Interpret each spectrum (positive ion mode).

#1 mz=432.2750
{[119.0859, 0.05] C9H11+; [121.1024, 0.09] C9H13+; [123.1163, 0.02]; [133.1009, 0.04]; [135.0813, 0.03]; [139.1118, 0.06] C9H15O+; [147.0807, 0.24] C10H11O+; [147.1186, 0.03]; [148.0849, 0.03]; [149.0966, 0.15] C10H13O+; [159.0814, 0.03]; [161.0972, 0.55] C11H13O+; [162.0997, 0.07]; [163.1136, 0.02]; [167.1070, 0.06] C10H15O2+; [187.1118, 0.03]; [211.1484, 0.04]; [213.1288, 0.02]; [251.1799, 0.08] C19H23+; [257.1532, 0.03]; [269.1905, 0.58] C19H25O+; [270.1945, 0.09]; [297.1854, 0.40] C20H25O2+; [298.1871, 0.09]; [315.1959, 1.00] C20H27O3+; [316.2004, 0.21]; [317.2032, 0.03]; [337.1755, 0.07]}
Result: C25H38NO5+; most likely C25H34O5 as [M+NH4]+. No structure assigned. Class: Prenol lipids. (p = 0.99). RT 7.0 min.

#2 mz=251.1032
{[70.0670, 0.02]; [94.0303, 0.02]; [103.0537, 0.06]; [118.0656, 0.03]; [120.0805, 0.09] C8H10N+; [123.0450, 0.03]; [135.0912, 0.03]; [145.0760, 0.15] C9H9N2+; [146.0633, 0.06]; [146.0847, 0.21] C9H10N2+•; [163.0880, 0.16] C9H11N2O+ (C3H4O3 lost); [188.0707, 0.03]; [191.0816, 0.14] C10H11N2O2+ (C2H4O2 lost); [192.0841, 0.02]; [209.0933, 1.00] C10H13N2O3+ (C2H2O lost); [210.0959, 0.14]; [219.0781, 0.11] C11H11N2O3+ (CH4O lost); [237.0873, 0.28]; [238.0916, 0.02]}
Result: C12H15N2O4+; most likely C12H14N2O4 as [M+H]+. No structure assigned. (p = 0.99). RT 3.0 min.
Chance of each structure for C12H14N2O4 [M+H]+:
  COC(=O)c1cc(N2CCCC2C(=O)O)ccn1: 0.17
  COC(=O)c1ccc(N2CCCC2C(=O)O)cn1 (in silico): 0.13
  not listed: 0.70

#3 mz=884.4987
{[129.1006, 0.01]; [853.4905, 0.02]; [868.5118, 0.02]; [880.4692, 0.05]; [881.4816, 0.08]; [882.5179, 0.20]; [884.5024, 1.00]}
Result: No confident match or formula. RT 4.4 min.

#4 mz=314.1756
{[69.0717, 0.02]; [91.0553, 0.02]; [95.0876, 0.03]; [103.0557, 0.29] C8H7+; [104.0583, 0.03]; [112.0774, 0.07]; [131.0501, 1.00] C9H7O+; [132.0535, 0.10]; [135.0440, 0.07] C8H7O2+; [138.0915, 0.26] C8H12NO+; [141.0709, 0.28] C11H9+; [142.0747, 0.04]; [152.1109, 0.02]; [159.0465, 0.03]; [161.0603, 0.34] C10H9O2+; [162.0645, 0.03]; [164.1082, 0.03]; [169.0656, 0.45] C12H9O+; [170.0674, 0.05]; [171.0794, 0.02]; [187.0750, 0.03]; [197.0602, 0.14] C13H9O2+; [198.0650, 0.03]; [199.0753, 0.11]; [201.0916, 0.02]; [227.0701, 0.23]; [228.0739, 0.05]; [314.1738, 0.08] C19H24NO3+ precursor}
Result: Ion formula C19H24NO3+; adduct and structure open. Class: Benzodioxoles. (p = 1.00). RT 6.1 min.

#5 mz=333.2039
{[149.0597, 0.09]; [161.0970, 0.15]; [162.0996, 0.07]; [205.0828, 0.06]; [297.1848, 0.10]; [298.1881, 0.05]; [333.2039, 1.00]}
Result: Unassigned. RT 5.8 min.

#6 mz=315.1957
{[105.0702, 0.03]; [107.0511, 0.03]; [119.0862, 0.07] C9H11+; [121.1021, 0.10] C9H13+; [123.1169, 0.02]; [133.0657, 0.06] C9H9O+; [133.1011, 0.04]; [135.0815, 0.06] C9H11O+; [139.1122, 0.07] C9H15O+; [143.0866, 0.03]; [147.0812, 0.28] C10H11O+; [148.0852, 0.04]; [149.0970, 0.15] C10H13O+; [159.0811, 0.05] C11H11O+; [159.1176, 0.04] C12H15+; [161.0968, 1.00] C11H13O+; [162.1005, 0.12]; [187.1130, 0.03]; [189.0908, 0.06]; [211.1499, 0.03]; [215.1081, 0.03]; [251.1784, 0.04]; [269.1908, 0.26] C19H25O+ (CH2O2 lost); [270.1942, 0.06]; [279.1751, 0.02]; [297.1848, 0.38]; [298.1886, 0.07]; [315.1956, 0.46] C20H27O3+ precursor}
Result: Ion formula C20H27O3+; adduct and structure open. (p = 1.00). RT 5.2 min.

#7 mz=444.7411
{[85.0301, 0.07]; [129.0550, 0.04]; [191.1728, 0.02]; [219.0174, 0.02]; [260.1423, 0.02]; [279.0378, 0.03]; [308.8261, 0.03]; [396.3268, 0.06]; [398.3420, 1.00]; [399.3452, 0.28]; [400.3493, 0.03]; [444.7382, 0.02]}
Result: Unassigned. RT 4.1 min.

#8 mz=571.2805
{[201.0553, 0.19] C12H9O3+; [202.0587, 0.02]; [286.1446, 1.00] C17H20NO3+; [287.1475, 0.19]; [288.1509, 0.02]}
Result: Ion formula C34H39N2O6+; adduct and structure open. Class: Benzodioxoles. (p = 1.00). RT 5.6 min.

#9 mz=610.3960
{[145.0502, 0.06] C6H9O4+; [255.2102, 0.24]; [301.0714, 0.14] C16H13O6+; [435.2780, 0.10] C25H39O6+; [545.3536, 0.05]; [592.2965, 0.05]; [592.3853, 1.00] C33H54NO8+ (H2O lost); [593.3876, 0.33]; [594.3845, 0.11]; [610.3948, 0.26] C33H56NO9+ precursor}
Result: C33H56NO9+; most likely C33H55NO9 as [M+H]+. No structure assigned. Class: Steroids and steroid derivatives. (p = 0.92). RT 3.7 min.
Chance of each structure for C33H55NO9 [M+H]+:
  CC1C2C(CC3C4CCC5CC(OC6OC(CO)C(O)C(O)C6O)CCC5(C)C4CCC32C)OC12NCC(CO)CC2O (in silico): 0.18
  not listed: 0.82

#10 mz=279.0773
{[205.0775, 1.00] C14H9N2+ (C2H2O3 lost); [206.0795, 0.18]; [233.0717, 0.52] C15H9N2O+ (CH2O2 lost); [234.0722, 0.06]; [251.0808, 0.32]; [252.0866, 0.05]; [279.0789, 0.05] C16H11N2O3+ precursor}
Result: C16H11N2O3+; most likely C16H10N2O3 as [M+H]+. No structure assigned. (p = 0.99). RT 4.7 min.
Chance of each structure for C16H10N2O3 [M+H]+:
  1-(furan-3-yl)-9H-pyrido[3,4-b]indole-3-carboxylic acid, O=C(O)c1cc2c([nH]c3ccccc32)c(-c2ccoc2)n1: 0.17
  Dehydroxymethylflazine, O=C(O)c1cc2c([nH]c3ccccc32)c(-c2ccco2)n1: 0.15
  not listed: 0.68

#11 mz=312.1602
{[79.0556, 0.06] C6H7+; [81.0711, 0.05] C6H9+; [91.0563, 0.04]; [93.0713, 0.09] C7H9+; [95.0874, 0.06]; [97.0658, 0.05] C6H9O+; [103.0555, 0.07] C8H7+; [105.0709, 0.03]; [112.0767, 0.09] C6H10NO+; [121.1027, 0.04] C9H13+; [123.0818, 0.04]; [125.0603, 0.13] C7H9O2+; [131.0504, 0.18] C9H7O+; [138.0929, 0.05] C8H12NO+; [141.0705, 0.82] C11H9+; [142.0745, 0.07]; [143.0734, 0.03]; [159.0455, 0.06] C10H7O2+; [161.0608, 0.08] C10H9O2+; [164.1084, 0.04] C10H14NO+; [169.0651, 1.00] C12H9O+; [170.0679, 0.11]; [197.0603, 0.24] C13H9O2+; [198.0636, 0.04]; [199.0760, 0.19] C13H11O2+; [200.0793, 0.04]; [227.0710, 0.48] C14H11O3+ (C5H11N lost); [228.0738, 0.09]}
Result: Ion formula C19H22NO3+; adduct and structure open. (p = 1.00). RT 6.2 min.

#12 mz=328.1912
{[95.0506, 0.02]; [103.0547, 0.21] C8H7+; [131.0499, 1.00] C9H7O+; [132.0539, 0.11]; [135.0444, 0.05] C8H7O2+; [137.0620, 0.03]; [149.0577, 0.03]; [152.1062, 0.05]; [155.0708, 0.06] C8H11O3+; [161.0601, 0.27] C10H9O2+; [162.0648, 0.04]; [167.1306, 0.07]; [187.0756, 0.03]; [328.1912, 0.03] C20H26NO3+ precursor}
Result: Ion formula C20H26NO3+; adduct and structure open. Class: Benzodioxoles. (p = 1.00). RT 6.4 min.

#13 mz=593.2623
{[308.1266, 1.00] C17H19NNaO3+; [309.1299, 0.20]; [310.1336, 0.02]; [326.1372, 0.16] C17H21NNaO4+; [327.1395, 0.03]}
Result: Ion formula C34H38N2NaO6+; adduct and structure open. (p = 0.96). RT 5.6 min.

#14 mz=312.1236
{[117.0348, 0.19] C8H5O+; [118.0395, 0.02]; [145.0291, 0.91] C9H5O2+; [145.0636, 0.02]; [146.0337, 0.07]; [149.0604, 0.20] C9H9O2+; [177.0554, 1.00] C10H9O3+; [178.0576, 0.09]}
Result: Ion formula C18H18NO4+; adduct and structure open. (p = 1.00). RT 3.5 min.

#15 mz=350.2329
{[81.0715, 0.04]; [93.0708, 0.03]; [95.0871, 0.11] C7H11+; [97.0647, 0.04]; [111.0815, 0.08] C7H11O+; [119.0861, 0.17] C9H11+; [121.1008, 0.10]; [133.1030, 0.04]; [145.1010, 0.04] C11H13+; [147.1168, 0.04] C11H15+; [159.1178, 0.07] C12H15+; [169.1016, 0.05] C13H13+; [171.1176, 0.08] C13H15+; [173.1335, 0.05] C13H17+; [179.1077, 0.09] C11H15O2+; [191.1446, 0.03]; [207.1379, 0.05]; [211.1516, 0.13]; [212.1513, 0.06]; [223.1518, 0.04]; [251.1812, 0.20] C19H23+ (CH9NO4 lost); [252.1886, 0.05]; [269.1912, 1.00] C19H25O+ (CH7NO3 lost); [270.1930, 0.21]; [271.1912, 0.04]; [287.2011, 0.74] C19H27O2+ (CH5NO2 lost); [288.2072, 0.17]; [297.1820, 0.03]}
Result: Ion formula C20H32NO4+; adduct and structure open. (p = 0.98). RT 5.5 min.

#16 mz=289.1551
{[80.0527, 0.05]; [81.0711, 0.09] C6H9+; [102.0901, 0.06]; [103.0565, 0.06]; [111.0449, 0.12] C6H7O2+; [112.0516, 0.11]; [123.1184, 0.11] C9H15+; [124.0757, 0.18] C7H10NO+; [145.0494, 0.07]; [202.1080, 0.21]; [243.1496, 0.72] C15H19N2O+ (CH2O2 lost); [244.1536, 0.12]; [271.1462, 0.06] C16H19N2O2+ (H2O lost); [289.1551, 1.00] C16H21N2O3+ precursor}
Result: C16H21N2O3+; most likely C16H20N2O3 as [M+H]+. No structure assigned. (p = 0.93). RT 3.0 min.

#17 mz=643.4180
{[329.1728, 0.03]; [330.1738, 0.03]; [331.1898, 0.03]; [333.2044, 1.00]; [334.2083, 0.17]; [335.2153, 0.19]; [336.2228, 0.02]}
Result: Unknown. RT 5.8 min.

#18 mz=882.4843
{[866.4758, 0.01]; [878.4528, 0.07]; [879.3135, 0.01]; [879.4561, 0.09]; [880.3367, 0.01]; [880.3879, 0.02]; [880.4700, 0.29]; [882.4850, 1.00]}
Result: Unknown. RT 3.8 min.

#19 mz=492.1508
{[119.0508, 0.03]; [124.0399, 0.34] C6H6NO2+; [125.0427, 0.02]; [147.0447, 0.13] C9H7O2+; [175.0400, 0.41] C10H7O3+; [176.0430, 0.05]; [207.0659, 1.00] C11H11O4+; [208.0704, 0.12]; [351.1085, 0.07] C17H19O8+; [369.1201, 0.03]}
Result: C23H26NO11+; most likely C23H25NO11 as [M+H]+. No structure assigned. Class: Cinnamic acids and derivatives. (p = 0.97). RT 3.0 min.
Chance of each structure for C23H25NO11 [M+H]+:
  COc1cc(C=CC(=O)OCC2OC(OC(=O)c3cccnc3)C(O)C(O)C2O)cc(OC)c1O (in silico): 0.21
  not listed: 0.79

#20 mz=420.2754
{[105.0715, 0.06]; [119.0839, 0.06]; [121.1034, 0.13]; [133.0658, 0.05] C9H9O+; [133.1011, 0.08] C10H13+; [135.0811, 0.04] C9H11O+; [139.1131, 0.07] C9H15O+; [147.0829, 0.20]; [149.0976, 0.13] C10H13O+; [150.1032, 0.05]; [159.0798, 0.05]; [161.0963, 0.48] C11H13O+; [162.1029, 0.11]; [165.1271, 0.06]; [167.1096, 0.04]; [211.1490, 0.07] C16H19+; [241.1627, 0.04]; [251.1814, 0.05]; [269.1911, 0.73] C19H25O+; [270.1966, 0.16]; [297.1846, 0.41]; [298.1920, 0.07]; [299.1970, 0.05]; [315.1969, 1.00] C20H27O3+; [316.2002, 0.19]; [317.2040, 0.06]; [337.1819, 0.09]; [369.1940, 0.05]}
Result: C24H38NO5+; most likely C24H34O5 as [M+NH4]+. No structure assigned. Class: Prenol lipids. (p = 0.97). RT 6.8 min.

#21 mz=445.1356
{[86.0976, 0.02]; [117.0337, 0.05] C8H5O+; [141.0200, 0.04] C6H5O4+; [145.0289, 0.26] C9H5O2+; [146.0327, 0.04]; [149.0605, 0.03]; [177.0550, 1.00] C10H9O3+; [178.0596, 0.10]}
Result: C19H25O12+; most likely C19H24O12 as [M+H]+. No structure assigned. Class: Organooxygen compounds. (p = 0.99). RT 3.1 min.

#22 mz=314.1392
{[89.0398, 0.02] C7H5+; [91.0559, 0.04]; [93.0707, 0.07] C7H9+; [103.0546, 0.09] C8H7+; [105.0456, 0.04]; [117.0341, 0.15] C8H5O+; [121.0655, 0.72] C8H9O+ (*CCc1ccc(O)cc1); [122.0689, 0.06]; [145.0291, 0.73] C9H5O2+; [146.0329, 0.09]; [149.0603, 0.13] C9H9O2+ (*C=Cc1ccc(O)c(OC)c1); [156.0785, 0.04]; [157.0807, 0.03]; [177.0555, 1.00] C10H9O3+ feruloyl acylium; [178.0584, 0.10]; [194.0836, 0.03]; [314.1397, 0.04] C18H20NO4+ precursor}
Result: C18H19NO4, seen as [M+H]+. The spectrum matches feruloyltyramine, O(C)c1cc(C=CC(=O)NCCc2ccc(O)cc2)ccc1O (MSI level 2). Compound class: Phenols. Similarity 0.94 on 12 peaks. RT 4.0 min.

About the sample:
Source given for the study: food metagenome
Instrument: maXis
Preparation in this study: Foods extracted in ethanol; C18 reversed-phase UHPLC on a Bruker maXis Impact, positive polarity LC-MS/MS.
Dose: 1x dilution
Extract: ethanol
Material: food
Method: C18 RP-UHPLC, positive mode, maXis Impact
Data set: FOOD Project - Plate 1
